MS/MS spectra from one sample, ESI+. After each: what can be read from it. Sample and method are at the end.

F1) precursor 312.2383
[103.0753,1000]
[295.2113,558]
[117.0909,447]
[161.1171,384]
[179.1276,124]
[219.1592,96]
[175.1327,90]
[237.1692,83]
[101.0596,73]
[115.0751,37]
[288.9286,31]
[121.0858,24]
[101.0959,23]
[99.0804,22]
Likely formula C14H30O6 ([M+NH4]+, ion C14H34NO6+). Class: Organooxygen compounds. Observed at 163 s.
Ranked candidates for C14H30O6 [M+NH4]+: OCCCOCCCOCCCOCCOCCCO (in silico) (0.10); OCCCOCCCOCCCOCCCOCCO (in silico) (0.03); other (0.87)
Peaks: 101.0596: C5H9O2+; 103.0753: C5H11O2+; 117.0909: C6H13O2+; 161.1171: C8H17O3+; 179.1276: C8H19O4+; 219.1592: C11H23O4+ loss of C3H11NO2; 237.1692: C11H25O5+ loss of C3H9NO; 295.2113: C14H31O6+ loss of NH3

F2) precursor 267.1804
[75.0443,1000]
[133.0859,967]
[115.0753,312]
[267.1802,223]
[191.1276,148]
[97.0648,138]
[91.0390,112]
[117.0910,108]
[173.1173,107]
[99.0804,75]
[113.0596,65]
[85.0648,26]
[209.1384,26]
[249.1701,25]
The ion is C12H27O6+. Observed at 134 s.
Peaks: 75.0443: C3H7O2+; 91.0390: C3H7O3+; 97.0648: C6H9O+; 99.0804: C6H11O+; 113.0596: C6H9O2+; 115.0753: C6H11O2+; 117.0910: C6H13O2+; 133.0859: C6H13O3+; 173.1173: C9H17O3+ loss of C3H10O3; 191.1276: C9H19O4+ loss of C3H8O2; 267.1802: C12H27O6+ (precursor)

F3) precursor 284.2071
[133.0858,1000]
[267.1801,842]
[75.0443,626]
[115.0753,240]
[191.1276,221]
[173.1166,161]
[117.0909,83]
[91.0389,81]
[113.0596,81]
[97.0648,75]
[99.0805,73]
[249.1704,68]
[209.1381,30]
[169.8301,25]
Likely formula C12H26O6 ([M+NH4]+, ion C12H30NO6+). Observed at 134 s.
Ranked candidates for C12H26O6 [M+NH4]+: 3-[2,3-bis(3-hydroxypropoxy)propoxy]propan-1-ol, OCCCOCC(COCCCO)OCCCO (0.23); 1-[2,3-bis(2-hydroxypropoxy)propoxy]propan-2-ol, CC(O)COCC(COCC(C)O)OCC(C)O (0.10); other (0.67)
Peaks: 75.0443: C3H7O2+; 91.0389: C3H7O3+; 97.0648: C6H9O+; 99.0805: C6H11O+; 113.0596: C6H9O2+; 115.0753: C6H11O2+; 117.0909: C6H13O2+; 133.0858: C6H13O3+; 173.1166: C9H17O3+; 191.1276: C9H19O4+ loss of C3H11NO2; 249.1704: C12H25O5+ loss of H2O + NH3; 267.1801: C12H27O6+ loss of NH3

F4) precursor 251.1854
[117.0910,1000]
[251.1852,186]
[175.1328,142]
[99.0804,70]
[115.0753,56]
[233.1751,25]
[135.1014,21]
The ion is C12H27O5+. Class: Organooxygen compounds. Observed at 160 s.
Peaks: 99.0804: C6H11O+; 115.0753: C6H11O2+; 117.0910: C6H13O2+; 175.1328: C9H19O3+ loss of C3H8O2; 251.1852: C12H27O5+ (precursor)

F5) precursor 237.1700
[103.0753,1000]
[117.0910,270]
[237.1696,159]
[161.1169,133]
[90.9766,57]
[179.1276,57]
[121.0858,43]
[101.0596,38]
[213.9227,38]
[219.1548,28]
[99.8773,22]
Likely formula C11H24O5 ([M+H]+, ion C11H25O5+). Class: Organooxygen compounds. Observed at 140 s.
Ranked candidates for C11H24O5 [M+H]+: CC(O)COC(C)COC(C)COCCO (0.29); CC(CO)OCC(C)OCC(C)OCCO (in silico) (0.06); other (0.65)
Peaks: 103.0753: C5H11O2+; 117.0910: C6H13O2+; 121.0858: C5H13O3+; 161.1169: C8H17O3+ loss of C3H8O2; 179.1276: C8H19O4+ loss of C3H6O; 237.1696: C11H25O5+ (precursor)

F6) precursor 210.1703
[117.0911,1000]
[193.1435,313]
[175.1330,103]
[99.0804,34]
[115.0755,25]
Likely formula C9H20O4 ([M+NH4]+, ion C9H24NO4+). Observed at 127 s.
Ranked candidates for C9H20O4 [M+NH4]+: 1-[2-(2-hydroxypropoxy)propoxy]propan-2-ol, CC(O)COCC(C)OCC(C)O (0.12); 3-[3-(3-hydroxypropoxy)propoxy]propan-1-ol, OCCCOCCCOCCCO (0.08); other (0.80)
Peaks: 117.0911: C6H13O2+ loss of C3H11NO2; 175.1330: C9H19O3+ loss of H2O + NH3; 193.1435: C9H21O4+ loss of NH3

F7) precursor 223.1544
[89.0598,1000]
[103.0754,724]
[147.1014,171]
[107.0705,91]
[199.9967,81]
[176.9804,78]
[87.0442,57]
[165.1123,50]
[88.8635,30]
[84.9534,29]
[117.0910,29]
Likely formula C10H22O5 ([M+H]+, ion C10H23O5+). Class: Organooxygen compounds. Observed at 122 s.
Ranked candidates for C10H22O5 [M+H]+: CC(O)COC(C)COCCOCCO (in silico) (0.11); 2-[2-[2-(2-hydroxyethoxy)ethoxy]propoxy]propan-1-ol, CC(CO)OCC(C)OCCOCCO (0.09); CC(CO)OC(C)COCCOCCO (in silico) (0.04); other (0.76)
Peaks: 87.0442: C4H7O2+; 89.0598: C4H9O2+; 103.0754: C5H11O2+; 107.0705: C4H11O3+; 147.1014: C7H15O3+ loss of C3H8O2; 165.1123: C7H17O4+ loss of C3H6O

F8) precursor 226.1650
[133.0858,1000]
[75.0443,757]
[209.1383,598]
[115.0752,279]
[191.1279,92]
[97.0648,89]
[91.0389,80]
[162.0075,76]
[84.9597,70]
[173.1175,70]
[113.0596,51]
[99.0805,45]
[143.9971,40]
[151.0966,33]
Likely formula C9H20O5 ([M+NH4]+, ion C9H24NO5+). Observed at 43 s.
Ranked candidates for C9H20O5 [M+NH4]+: 3-[2-(2-hydroxypropoxy)propoxy]propane-1,2-diol, CC(O)COC(C)COCC(O)CO (0.15); 1,3-bis(2-hydroxypropoxy)propan-2-ol, CC(O)COCC(O)COCC(C)O (0.11); 2,3-bis(2-hydroxypropoxy)propan-1-ol, CC(O)COCC(CO)OCC(C)O (0.05); other (0.69)
Peaks: 75.0443: C3H7O2+; 91.0389: C3H7O3+; 97.0648: C6H9O+; 99.0805: C6H11O+; 113.0596: C6H9O2+; 115.0752: C6H11O2+; 133.0858: C6H13O3+ loss of C3H11NO2; 173.1175: C9H17O3+ loss of 2 H2O + NH3; 191.1279: C9H19O4+ loss of H2O + NH3; 209.1383: C9H21O5+ loss of NH3

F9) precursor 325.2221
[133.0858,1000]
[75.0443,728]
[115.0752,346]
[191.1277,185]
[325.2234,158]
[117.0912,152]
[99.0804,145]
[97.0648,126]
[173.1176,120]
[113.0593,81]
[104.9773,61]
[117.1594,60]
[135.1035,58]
Likely formula C15H32O7 ([M+H]+, ion C15H33O7+). Observed at 159 s.
Ranked candidates for C15H32O7 [M+H]+: CC(O)COCC(COCC(C)OCC(C)O)OCC(C)O (0.12); CC(O)COC(C)COCC(O)COC(C)COC(C)CO (0.05); other (0.83)
Peaks: 75.0443: C3H7O2+; 97.0648: C6H9O+; 99.0804: C6H11O+; 113.0593: C6H9O2+; 115.0752: C6H11O2+; 117.0912: C6H13O2+; 133.0858: C6H13O3+; 173.1176: C9H17O3+; 191.1277: C9H19O4+; 325.2234: C15H33O7+ (precursor)

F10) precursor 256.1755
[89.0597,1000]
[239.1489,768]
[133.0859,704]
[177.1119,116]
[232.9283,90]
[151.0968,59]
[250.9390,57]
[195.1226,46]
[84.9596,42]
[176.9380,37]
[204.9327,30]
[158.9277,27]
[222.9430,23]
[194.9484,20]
C10H22O6, seen as [M+NH4]+; assigned to pentaethylene glycol, OCCOCCOCCOCCOCCO. Class: Organooxygen compounds. Observed at 57 s.
Ranked candidates for C10H22O6 [M+NH4]+: pentaethylene glycol, OCCOCCOCCOCCOCCO (0.91); other (0.09)
Peaks: 89.0597: C4H9O2+ (*CCOCCO); 133.0859: C6H13O3+ (*CCOCCOCCO); 151.0968: C6H15O4+ (*OCCOCCOCCO); 177.1119: C8H17O4+ (*CCOCCOCCOCCO); 195.1226: C8H19O5+ (*OCCOCCOCCOCCO); 239.1489: C10H23O6+ loss of NH3

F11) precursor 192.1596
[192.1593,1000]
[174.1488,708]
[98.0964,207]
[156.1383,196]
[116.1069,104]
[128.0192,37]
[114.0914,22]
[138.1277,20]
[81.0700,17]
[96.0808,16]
C9H21NO3, seen as [M+H]+. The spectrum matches Triisopropanolamine, CC(O)CN(CC(C)O)CC(C)O (MSI level 2). Stereochemistry is not determined. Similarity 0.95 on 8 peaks. Observed at 20 s.
Peaks: 81.0700: C6H9+; 96.0808: C6H10N+ loss of C3H12O3; 98.0964: C6H12N+ loss of C3H10O3; 114.0914: C6H12NO+ loss of C3H10O2; 116.1069: C6H14NO+ loss of C3H8O2; 138.1277: C9H16N+ loss of 3 H2O; 156.1383: C9H18NO+ loss of 2 H2O; 174.1488: C9H20NO2+ loss of H2O; 192.1593: C9H22NO3+ (precursor)

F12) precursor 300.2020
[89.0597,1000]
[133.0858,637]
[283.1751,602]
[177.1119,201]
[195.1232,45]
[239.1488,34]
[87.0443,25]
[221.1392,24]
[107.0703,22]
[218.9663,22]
C12H26O7, seen as [M+NH4]+; assigned to Hexaethylene glycol, OCCOCCOCCOCCOCCOCCO. Class: Organooxygen compounds. Observed at 109 s.
Ranked candidates for C12H26O7 [M+NH4]+: Hexaethylene glycol, OCCOCCOCCOCCOCCOCCO (0.95); other (0.05)
Peaks: 89.0597: C4H9O2+ (*CCOCCO); 133.0858: C6H13O3+ (*CCOCCOCCO); 195.1232: C8H19O5+ (*OCCOCCOCCOCCO); 283.1751: C12H27O7+ loss of NH3

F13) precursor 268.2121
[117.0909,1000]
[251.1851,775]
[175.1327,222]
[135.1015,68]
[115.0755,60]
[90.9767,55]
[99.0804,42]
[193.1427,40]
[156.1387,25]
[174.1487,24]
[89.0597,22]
Likely formula C12H26O5 ([M+NH4]+, ion C12H30NO5+). Class: Organooxygen compounds. Observed at 156 s.
Ranked candidates for C12H26O5 [M+NH4]+: 3-[3-[3-(3-hydroxypropoxy)propoxy]propoxy]propan-1-ol, OCCCOCCCOCCCOCCCO (0.22); CC(O)COCC(C)OC(C)COCC(C)O (0.10); CC(O)COC(C)COCC(C)OCC(C)O (0.03); other (0.65)
Peaks: 99.0804: C6H11O+; 115.0755: C6H11O2+; 117.0909: C6H13O2+; 135.1015: C6H15O3+; 175.1327: C9H19O3+ loss of C3H11NO2; 251.1851: C12H27O5+ loss of NH3

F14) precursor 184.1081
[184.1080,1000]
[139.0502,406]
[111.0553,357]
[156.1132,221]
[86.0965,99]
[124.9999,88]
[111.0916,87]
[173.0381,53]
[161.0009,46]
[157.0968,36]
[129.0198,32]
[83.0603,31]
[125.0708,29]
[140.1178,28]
The ion is C8H14N3O2+. Observed at 21 s.
Peaks: 83.0603: C4H7N2+; 86.0965: C5H12N+ loss of C3H2N2O2; 111.0553: C5H7N2O+ loss of C3H7NO; 111.0916: C6H11N2+ loss of C2H3NO2; 125.0708: C6H9N2O+ loss of C2H5NO; 139.0502: C6H7N2O2+ loss of C2H7N; 140.1178: C7H14N3+ loss of CO2; 156.1132: C7H14N3O+ loss of CO; 157.0968: C7H13N2O2+ loss of HCN; 184.1080: C8H14N3O2+ (precursor)

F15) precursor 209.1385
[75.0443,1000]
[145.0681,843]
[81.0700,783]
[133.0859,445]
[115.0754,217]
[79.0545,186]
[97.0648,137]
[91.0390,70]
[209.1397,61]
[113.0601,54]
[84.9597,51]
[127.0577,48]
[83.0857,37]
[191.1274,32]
Likely formula C9H20O5 ([M+H]+, ion C9H21O5+). Observed at 42 s.
Ranked candidates for C9H20O5 [M+H]+: 3-[2-(2-hydroxypropoxy)propoxy]propane-1,2-diol, CC(O)COC(C)COCC(O)CO (0.34); 2,3-bis(2-hydroxypropoxy)propan-1-ol, CC(O)COCC(CO)OCC(C)O (0.05); CC(O)COCC(C)OCC(O)CO (in silico) (0.03); 1,3-bis(2-hydroxypropoxy)propan-2-ol, CC(O)COCC(O)COCC(C)O (0.03); other (0.55)
Peaks: 75.0443: C3H7O2+; 79.0545: C6H7+; 81.0700: C6H9+; 91.0390: C3H7O3+; 97.0648: C6H9O+; 113.0601: C6H9O2+ loss of C3H12O3; 115.0754: C6H11O2+ loss of C3H10O3; 133.0859: C6H13O3+ loss of C3H8O2; 209.1397: C9H21O5+ (precursor)

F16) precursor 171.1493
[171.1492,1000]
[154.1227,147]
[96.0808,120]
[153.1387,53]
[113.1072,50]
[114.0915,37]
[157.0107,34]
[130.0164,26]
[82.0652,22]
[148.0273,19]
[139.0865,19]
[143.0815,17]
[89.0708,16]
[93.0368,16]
Likely formula C9H18N2O ([M+H]+, ion C9H19N2O+). Observed at 22 s.
Peaks: 82.0652: C5H8N+ loss of C4H11NO; 89.0708: C3H9N2O+ loss of C6H10; 96.0808: C6H10N+ loss of C3H9NO; 113.1072: C6H13N2+ loss of C3H6O; 114.0915: C6H12NO+ loss of C3H7N; 153.1387: C9H17N2+ loss of H2O; 154.1227: C9H16NO+ loss of NH3; 171.1492: C9H19N2O+ (precursor)

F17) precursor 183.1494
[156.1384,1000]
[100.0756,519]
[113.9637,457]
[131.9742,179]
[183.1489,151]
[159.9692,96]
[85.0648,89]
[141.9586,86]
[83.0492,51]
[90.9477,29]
Likely formula C10H18N2O ([M+H]+, ion C10H19N2O+). Observed at 180 s.
Peaks: 83.0492: C5H7O+; 85.0648: C5H9O+ loss of C5H10N2; 100.0756: C5H10NO+ loss of C5H9N; 156.1384: C9H18NO+ loss of HCN; 183.1489: C10H19N2O+ (precursor)

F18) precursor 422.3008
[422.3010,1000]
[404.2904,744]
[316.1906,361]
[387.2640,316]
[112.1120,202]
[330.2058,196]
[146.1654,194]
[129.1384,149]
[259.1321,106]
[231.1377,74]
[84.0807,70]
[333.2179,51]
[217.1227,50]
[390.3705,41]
Tentative composition C23H40N3O4+. Observed at 160 s.
Peaks: 84.0807: C5H10N+; 112.1120: C7H14N+; 129.1384: C7H17N2+; 146.1654: C7H20N3+; 217.1227: C14H17O2+; 231.1377: C15H19O2+; 330.2058: C20H28NO3+ loss of C3H12N2O; 333.2179: C19H29N2O3+ loss of C4H11NO; 387.2640: C23H35N2O3+ loss of H2O + NH3; 404.2904: C23H38N3O3+ loss of H2O; 422.3010: C23H40N3O4+ (precursor)

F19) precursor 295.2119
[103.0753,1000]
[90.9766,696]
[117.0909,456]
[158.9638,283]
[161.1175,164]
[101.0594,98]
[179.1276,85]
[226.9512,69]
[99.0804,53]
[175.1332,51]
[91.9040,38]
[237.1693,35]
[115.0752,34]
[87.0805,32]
Likely formula C14H30O6 ([M+H]+, ion C14H31O6+). Observed at 163 s.
Ranked candidates for C14H30O6 [M+H]+: CC(O)COC(C)COC(C)COC(C)COCCO (in silico) (0.07); OCCCOCCCOCCCOCCCOCCO (in silico) (0.06); other (0.87)
Peaks: 99.0804: C6H11O+; 101.0594: C5H9O2+; 103.0753: C5H11O2+; 117.0909: C6H13O2+; 161.1175: C8H17O3+; 175.1332: C9H19O3+; 179.1276: C8H19O4+

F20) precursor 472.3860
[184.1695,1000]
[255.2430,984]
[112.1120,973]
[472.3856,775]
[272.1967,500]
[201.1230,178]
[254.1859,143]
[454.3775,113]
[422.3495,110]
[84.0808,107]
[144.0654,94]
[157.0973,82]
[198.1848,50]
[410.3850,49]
Likely formula C24H49N5O4 ([M+H]+, ion C24H50N5O4+). Observed at 166 s.
Peaks: 84.0808: C5H10N+; 112.1120: C7H14N+; 144.0654: C6H10NO3+; 157.0973: C7H13N2O2+; 184.1695: C11H22NO+; 198.1848: C12H24NO+; 201.1230: C9H17N2O3+; 254.1859: C13H24N3O2+; 255.2430: C15H31N2O+; 272.1967: C13H26N3O3+; 410.3850: C23H48N5O+ loss of CH2O3; 422.3495: C23H44N5O2+ loss of CH6O2; 454.3775: C24H48N5O3+ loss of H2O; 472.3856: C24H50N5O4+ (precursor)

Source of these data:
Organism: Tunicata
MS platform: 6545 Q-TOF LC/MS
Preparation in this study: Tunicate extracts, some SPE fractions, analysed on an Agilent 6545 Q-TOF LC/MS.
Run details: material: tunicate; method: Agilent 6545 Q-TOF LC/MS
Dataset: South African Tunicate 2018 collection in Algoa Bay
